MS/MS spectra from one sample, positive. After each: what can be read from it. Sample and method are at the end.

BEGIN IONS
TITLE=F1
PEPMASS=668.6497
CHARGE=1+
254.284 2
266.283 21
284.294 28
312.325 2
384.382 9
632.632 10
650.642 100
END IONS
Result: Ion C42H86NO4+, likely [M+H]+ of C42H85NO4; structure open. Likely class: Sphingolipids. Elutes at 3809 s.
Fragment ions: 650.642 C42H84NO3+ loss of H2O; 632.632 C42H82NO2+ loss of 2 H2O; 384.382 C24H50NO2+; 284.294 C18H38NO+; 266.283 C18H36N+

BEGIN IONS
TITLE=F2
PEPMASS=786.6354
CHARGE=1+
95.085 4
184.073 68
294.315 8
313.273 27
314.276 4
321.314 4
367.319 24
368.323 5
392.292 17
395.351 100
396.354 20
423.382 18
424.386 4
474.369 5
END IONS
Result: Composition C45H89NO7P+; not identified further. Likely class: Glycerophospholipids. Elutes at 3893 s.
Fragment ions: 474.369 C26H53NO4P+; 423.382 C27H51O3+; 395.351 C25H47O3+; 392.292 C20H43NO4P+; 367.319 C23H43O3+; 321.314 C22H41O+; 313.273 C19H37O3+; 294.315 C20H40N+; 184.073 C5H15NO4P+; 95.085 C7H11+

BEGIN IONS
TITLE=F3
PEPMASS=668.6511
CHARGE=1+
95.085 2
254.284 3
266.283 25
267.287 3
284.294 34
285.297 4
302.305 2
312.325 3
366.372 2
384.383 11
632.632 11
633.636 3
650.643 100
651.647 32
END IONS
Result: Ion C42H86NO4+, likely [M+H]+ of C42H85NO4; structure open. Likely class: Sphingolipids. Elutes at 3919 s.
Fragment ions: 650.643 C42H84NO3+ loss of H2O; 632.632 C42H82NO2+ loss of 2 H2O; 384.383 C24H50NO2+; 284.294 C18H38NO+; 266.283 C18H36N+

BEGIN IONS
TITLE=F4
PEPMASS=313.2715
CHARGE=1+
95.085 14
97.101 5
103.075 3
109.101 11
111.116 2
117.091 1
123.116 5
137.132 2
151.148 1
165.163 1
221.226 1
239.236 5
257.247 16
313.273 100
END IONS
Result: Composition C19H37O3+; not identified further. Likely class: Glycerolipids. Elutes at 3797 s.
Fragment ions: 313.273 C19H37O3+ precursor; 257.247 C16H33O2+ loss of C3H4O; 239.236 C16H31O+ loss of C3H6O2; 221.226 C16H29+ loss of C3H8O3; 165.163 C12H21+ loss of C7H16O3; 151.148 C11H19+ loss of C8H18O3; 137.132 C10H17+ loss of C9H20O3; 123.116 C9H15+ loss of C10H22O3; 117.091 C6H13O2+ loss of C13H24O; 111.116 C8H15+; 109.101 C8H13+; 103.075 C5H11O2+; 97.101 C7H13+; 95.085 C7H11+

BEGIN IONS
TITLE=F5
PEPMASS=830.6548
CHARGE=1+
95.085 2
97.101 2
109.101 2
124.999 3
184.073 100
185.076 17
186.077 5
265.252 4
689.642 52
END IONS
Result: Composition C47H93NO8P+; not identified further. Likely class: Glycerophospholipids. Elutes at 3948 s.
Fragment ions: 689.642 C45H85O4+ loss of C2H8NO4P; 184.073 C5H15NO4P+

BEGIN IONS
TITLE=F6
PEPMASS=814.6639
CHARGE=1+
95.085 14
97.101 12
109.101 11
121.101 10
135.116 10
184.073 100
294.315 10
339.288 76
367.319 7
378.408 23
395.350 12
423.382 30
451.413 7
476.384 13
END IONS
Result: Composition C47H93NO7P+; not identified further. Likely class: Glycerophospholipids. Elutes at 4032 s.
Fragment ions: 476.384 C26H55NO4P+; 451.413 C29H55O3+; 423.382 C27H51O3+; 395.350 C25H47O3+; 378.408 C26H52N+; 367.319 C23H43O3+; 339.288 C21H39O3+; 294.315 C20H40N+; 184.073 C5H15NO4P+; 135.116 C10H15+; 121.101 C9H13+; 109.101 C8H13+; 97.101 C7H13+; 95.085 C7H11+

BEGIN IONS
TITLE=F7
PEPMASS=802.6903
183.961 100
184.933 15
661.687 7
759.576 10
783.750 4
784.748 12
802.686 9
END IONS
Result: No annotation. Elutes at 3758 s.

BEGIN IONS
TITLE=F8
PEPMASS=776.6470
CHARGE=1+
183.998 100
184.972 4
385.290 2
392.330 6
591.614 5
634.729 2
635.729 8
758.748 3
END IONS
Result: No confident match or formula. Elutes at 3890 s.

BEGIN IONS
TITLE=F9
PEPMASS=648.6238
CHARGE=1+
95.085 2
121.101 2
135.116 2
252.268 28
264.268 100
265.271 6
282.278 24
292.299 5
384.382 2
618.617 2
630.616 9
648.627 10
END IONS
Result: Level 3: Cer 18:1;O2/24:1 | C42H81NO3 | [M+H]+. Elutes at 3769 s.
Fragment ions: 648.627 C42H82NO3+ precursor; 630.616 C42H80NO2+ loss of H2O; 292.299 C20H38N+; 282.278 C18H36NO+; 264.268 C18H34N+; 252.268 C17H34N+

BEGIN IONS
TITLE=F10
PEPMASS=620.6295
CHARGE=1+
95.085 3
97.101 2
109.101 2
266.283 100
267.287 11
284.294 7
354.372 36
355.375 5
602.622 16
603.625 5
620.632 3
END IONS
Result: Composition C41H82NO2+; not identified further. Likely class: Sphingolipids. Elutes at 3904 s.
Structure candidates for C41H81NO2 [M+H]+, most likely first: CCCCCCCCCCCCCC=CC(O)C(C)NC(=O)CCCCCCCCCCCCCCCCCCCCCC (in silico), p=21%; not listed, p=79%
Fragment ions: 620.632 C41H82NO2+ precursor; 602.622 C41H80NO+ loss of H2O; 354.372 C23H48NO+; 284.294 C18H38NO+; 266.283 C18H36N+

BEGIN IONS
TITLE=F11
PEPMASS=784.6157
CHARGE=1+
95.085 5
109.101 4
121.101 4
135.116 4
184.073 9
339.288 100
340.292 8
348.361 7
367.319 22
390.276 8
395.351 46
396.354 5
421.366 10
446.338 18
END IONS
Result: [M+H]+ of PE O-40:3, C45H86NO7P. Elutes at 3785 s.
Fragment ions: 446.338 C24H49NO4P+; 421.366 C27H49O3+; 395.351 C25H47O3+; 390.276 C20H41NO4P+; 367.319 C23H43O3+; 348.361 C24H46N+; 339.288 C21H39O3+; 184.073 C5H15NO4P+; 135.116 C10H15+; 109.101 C8H13+; 95.085 C7H11+

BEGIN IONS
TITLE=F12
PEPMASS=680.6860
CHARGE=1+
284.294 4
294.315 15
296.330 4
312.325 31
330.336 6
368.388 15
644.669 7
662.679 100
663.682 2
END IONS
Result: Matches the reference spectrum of Cer 44:0;O2: C44H89NO3, ion [M+H]+. Sum composition; the individual chains are not resolved. Class: ceramide. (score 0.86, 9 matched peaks). Elutes at 4052 s.
Fragment ions: 662.679 C44H88NO2+ loss of H2O; 644.669 C44H86NO+ loss of 2 H2O; 368.388 C24H50NO+; 330.336 C20H44NO2+; 312.325 C20H42NO+; 294.315 C20H40N+; 284.294 C18H38NO+

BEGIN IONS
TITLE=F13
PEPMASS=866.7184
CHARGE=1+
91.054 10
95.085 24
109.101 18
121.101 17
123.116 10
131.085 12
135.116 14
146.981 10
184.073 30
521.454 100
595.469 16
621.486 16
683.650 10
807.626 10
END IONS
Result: Lipid: TG 52:7 (C55H92O6, [M+NH4]+). Elutes at 4111 s.
Fragment ions: 683.650 C43H87O5+ loss of C12H9NO; 621.486 C41H65O4+; 595.469 C39H63O4+; 521.454 C33H61O4+; 135.116 C10H15+; 131.085 C10H11+; 123.116 C9H15+; 121.101 C9H13+; 109.101 C8H13+; 95.085 C7H11+; 91.054 C7H7+

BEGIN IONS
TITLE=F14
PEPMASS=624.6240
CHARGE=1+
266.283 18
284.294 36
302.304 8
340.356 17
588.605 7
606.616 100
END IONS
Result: Cer 40:0;O2, C40H81NO3, [M+H]+ (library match). (ceramide). Elutes at 3868 s.
Fragment ions: 606.616 C40H80NO2+ loss of H2O; 588.605 C40H78NO+ loss of 2 H2O; 340.356 C22H46NO+; 302.304 C18H40NO2+; 284.294 C18H38NO+; 266.283 C18H36N+

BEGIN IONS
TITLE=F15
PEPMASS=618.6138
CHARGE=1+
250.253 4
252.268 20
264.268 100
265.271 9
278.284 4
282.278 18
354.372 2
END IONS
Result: Level 3: Cer 18:1;O2/23:0 | C41H81NO3 | [M+H-H2O]+. Double-bond positions are not determined. Elutes at 3888 s.
Fragment ions: 282.278 C18H36NO+; 264.268 C18H34N+; 252.268 C17H34N+; 250.253 C17H32N+

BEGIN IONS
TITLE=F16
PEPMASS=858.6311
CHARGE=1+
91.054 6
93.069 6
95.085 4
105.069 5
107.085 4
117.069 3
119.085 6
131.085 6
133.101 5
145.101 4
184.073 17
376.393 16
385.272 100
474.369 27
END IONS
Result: Composition C51H89NO7P+; not identified further. Likely class: Glycerophospholipids. Elutes at 3776 s.
Fragment ions: 474.369 C26H53NO4P+; 385.272 C25H37O3+; 376.393 C26H50N+; 184.073 C5H15NO4P+; 145.101 C11H13+; 133.101 C10H13+; 131.085 C10H11+; 119.085 C9H11+; 107.085 C8H11+; 105.069 C8H9+; 95.085 C7H11+; 93.069 C7H9+; 91.054 C7H7+

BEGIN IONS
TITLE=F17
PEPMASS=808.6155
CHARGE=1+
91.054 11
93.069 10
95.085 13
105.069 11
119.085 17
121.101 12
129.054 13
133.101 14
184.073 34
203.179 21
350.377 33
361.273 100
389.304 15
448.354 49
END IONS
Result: Composition C47H87NO7P+; not identified further. Likely class: Glycerophospholipids. Elutes at 3810 s.
Fragment ions: 448.354 C24H51NO4P+; 389.304 C25H41O3+; 361.273 C23H37O3+; 350.377 C24H48N+; 203.179 C15H23+; 184.073 C5H15NO4P+; 133.101 C10H13+; 129.054 C6H9O3+; 121.101 C9H13+; 119.085 C9H11+; 105.069 C8H9+; 95.085 C7H11+; 93.069 C7H9+; 91.054 C7H7+

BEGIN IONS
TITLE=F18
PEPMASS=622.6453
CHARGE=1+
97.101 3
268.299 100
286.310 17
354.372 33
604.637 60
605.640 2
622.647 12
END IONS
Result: Ion C41H84NO2+, likely [M+H]+ of C41H83NO2; structure open. Likely class: Fatty Acyls. Elutes at 3984 s.
Structure candidates for C41H83NO2 [M+H]+, most likely first: CCCCCCCCCCCCCCCCCCCCCCC(=O)NC(C)C(O)CCCCCCCCCCCCCCC (in silico), p=19%; not listed, p=81%
Fragment ions: 622.647 C41H84NO2+ precursor; 604.637 C41H82NO+ loss of H2O; 354.372 C23H48NO+; 286.310 C18H40NO+; 268.299 C18H38N+

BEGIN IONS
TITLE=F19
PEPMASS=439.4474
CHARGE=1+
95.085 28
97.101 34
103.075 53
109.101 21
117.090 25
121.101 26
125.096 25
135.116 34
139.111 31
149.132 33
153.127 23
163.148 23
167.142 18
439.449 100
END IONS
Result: Composition C29H59O2+; not identified further. Likely class: Fatty Acyls. Elutes at 3899 s.
Fragment ions: 439.449 C29H59O2+ precursor; 167.142 C11H19O+; 163.148 C12H19+; 153.127 C10H17O+; 149.132 C11H17+; 139.111 C9H15O+; 135.116 C10H15+; 125.096 C8H13O+; 121.101 C9H13+; 117.090 C6H13O2+; 109.101 C8H13+; 103.075 C5H11O2+; 97.101 C7H13+; 95.085 C7H11+

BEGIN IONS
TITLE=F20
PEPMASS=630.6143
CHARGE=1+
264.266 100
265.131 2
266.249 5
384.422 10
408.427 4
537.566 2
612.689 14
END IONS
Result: Cer 18:1;O2/24:1, C42H81NO3, [M+H-H2O]+; ceramide by its class-specific fragments. Elutes at 3779 s.

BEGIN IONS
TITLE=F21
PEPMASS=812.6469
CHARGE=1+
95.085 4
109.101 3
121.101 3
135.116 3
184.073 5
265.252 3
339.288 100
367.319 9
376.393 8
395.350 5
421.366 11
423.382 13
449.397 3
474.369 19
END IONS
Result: Ion C47H91NO7P+, likely [M+H]+ of C47H90NO7P; structure open. Likely class: Glycerophospholipids. Elutes at 3903 s.
Fragment ions: 474.369 C26H53NO4P+; 423.382 C27H51O3+; 421.366 C27H49O3+; 395.350 C25H47O3+; 376.393 C26H50N+; 367.319 C23H43O3+; 339.288 C21H39O3+; 184.073 C5H15NO4P+; 95.085 C7H11+

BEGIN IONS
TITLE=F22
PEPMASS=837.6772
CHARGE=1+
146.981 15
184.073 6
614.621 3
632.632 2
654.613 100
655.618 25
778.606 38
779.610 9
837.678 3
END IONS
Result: Ion C47H95N2NaO6P+, likely [M+Na]+ of C47H95N2O6P; structure open. Likely class: Sphingolipids. Elutes at 3827 s.
Fragment ions: 837.678 C47H95N2NaO6P+ precursor; 778.606 C44H86NNaO6P+ loss of C3H9N; 654.613 C42H81NNaO2+ loss of C5H14NO4P; 146.981 C2H5NaO4P+

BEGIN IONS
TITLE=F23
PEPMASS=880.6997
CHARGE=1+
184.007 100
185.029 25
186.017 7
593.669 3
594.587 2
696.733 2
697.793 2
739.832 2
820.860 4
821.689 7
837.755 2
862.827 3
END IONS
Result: Unassigned. Elutes at 3862 s.

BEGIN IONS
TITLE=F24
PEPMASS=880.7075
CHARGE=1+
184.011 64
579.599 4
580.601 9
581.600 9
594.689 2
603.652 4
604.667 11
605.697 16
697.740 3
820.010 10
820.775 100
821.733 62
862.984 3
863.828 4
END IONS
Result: Unknown. Elutes at 4029 s.

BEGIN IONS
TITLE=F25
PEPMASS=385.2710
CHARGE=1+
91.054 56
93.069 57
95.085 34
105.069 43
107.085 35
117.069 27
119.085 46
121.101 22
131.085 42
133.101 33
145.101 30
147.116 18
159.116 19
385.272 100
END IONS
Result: Composition C25H37O3+; not identified further. Elutes at 3790 s.
Fragment ions: 385.272 C25H37O3+ precursor; 159.116 C12H15+; 147.116 C11H15+; 145.101 C11H13+; 133.101 C10H13+; 131.085 C10H11+; 121.101 C9H13+; 119.085 C9H11+; 117.069 C9H9+; 107.085 C8H11+; 105.069 C8H9+; 95.085 C7H11+; 93.069 C7H9+; 91.054 C7H7+

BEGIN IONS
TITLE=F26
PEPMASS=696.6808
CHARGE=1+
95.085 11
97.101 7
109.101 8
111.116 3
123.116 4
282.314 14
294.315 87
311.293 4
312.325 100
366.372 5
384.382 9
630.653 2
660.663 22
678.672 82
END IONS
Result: Ion C44H90NO4+, likely [M+H]+ of C44H89NO4; structure open. Likely class: Sphingolipids. Elutes at 3910 s.
Fragment ions: 678.672 C44H88NO3+ loss of H2O; 660.663 C44H86NO2+ loss of 2 H2O; 384.382 C24H50NO2+; 366.372 C24H48NO+; 312.325 C20H42NO+; 294.315 C20H40N+; 282.314 C19H40N+; 123.116 C9H15+; 109.101 C8H13+; 97.101 C7H13+; 95.085 C7H11+

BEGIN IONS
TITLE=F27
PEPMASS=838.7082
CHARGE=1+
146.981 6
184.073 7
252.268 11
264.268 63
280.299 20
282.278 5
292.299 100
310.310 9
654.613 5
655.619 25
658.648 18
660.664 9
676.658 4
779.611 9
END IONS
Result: Fragments are those of a hexosylceramide. Mass fits HexCer 44:2;O2, C50H95NO8, as [M+H]+. Elutes at 3888 s.
Fragment ions: 676.658 C44H86NO3+ loss of C6H10O5; 660.664 C44H86NO2+ loss of C6H10O6; 658.648 C44H84NO2+ loss of C6H12O6; 655.619 C41H83O5+ loss of C9H13NO3; 310.310 C20H40NO+; 292.299 C20H38N+; 282.278 C18H36NO+; 280.299 C19H38N+; 264.268 C18H34N+; 252.268 C17H34N+

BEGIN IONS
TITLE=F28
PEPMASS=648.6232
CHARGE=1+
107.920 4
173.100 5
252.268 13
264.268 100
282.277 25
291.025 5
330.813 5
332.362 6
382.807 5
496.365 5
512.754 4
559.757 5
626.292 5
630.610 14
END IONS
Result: Fragments are those of a ceramide. Mass fits Cer 18:1;O2/24:1, C42H81NO3, as [M+H]+. Elutes at 3830 s.
Fragment ions: 282.277 C18H36NO+; 264.268 C18H34N+; 252.268 C17H34N+

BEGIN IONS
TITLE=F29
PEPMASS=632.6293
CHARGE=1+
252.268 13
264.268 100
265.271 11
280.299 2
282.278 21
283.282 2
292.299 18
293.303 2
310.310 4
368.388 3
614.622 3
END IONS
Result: Cer 18:1;O2/24:0, C42H83NO3, [M+H-H2O]+; ceramide by its class-specific fragments. Double-bond positions are not determined. Elutes at 3933 s.
Fragment ions: 292.299 C20H38N+; 282.278 C18H36NO+; 264.268 C18H34N+; 252.268 C17H34N+

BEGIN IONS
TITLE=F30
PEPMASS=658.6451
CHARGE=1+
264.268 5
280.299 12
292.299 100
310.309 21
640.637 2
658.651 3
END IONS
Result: Composition C44H84NO2+; not identified further. Likely class: Sphingolipids. Elutes at 3928 s.
Fragment ions: 658.651 C44H84NO2+ precursor; 310.309 C20H40NO+; 292.299 C20H38N+; 280.299 C19H38N+; 264.268 C18H34N+

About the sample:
Species: Homo sapiens
Instrument: LTQ Orbitrap Velos
Preparation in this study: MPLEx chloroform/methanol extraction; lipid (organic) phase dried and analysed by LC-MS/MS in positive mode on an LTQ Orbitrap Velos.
Sample: treatment: icMERS-CoV infection; time: 24 hours; method: lipidomics, positive mode; material: Calu-3 2B4 cells
Dataset: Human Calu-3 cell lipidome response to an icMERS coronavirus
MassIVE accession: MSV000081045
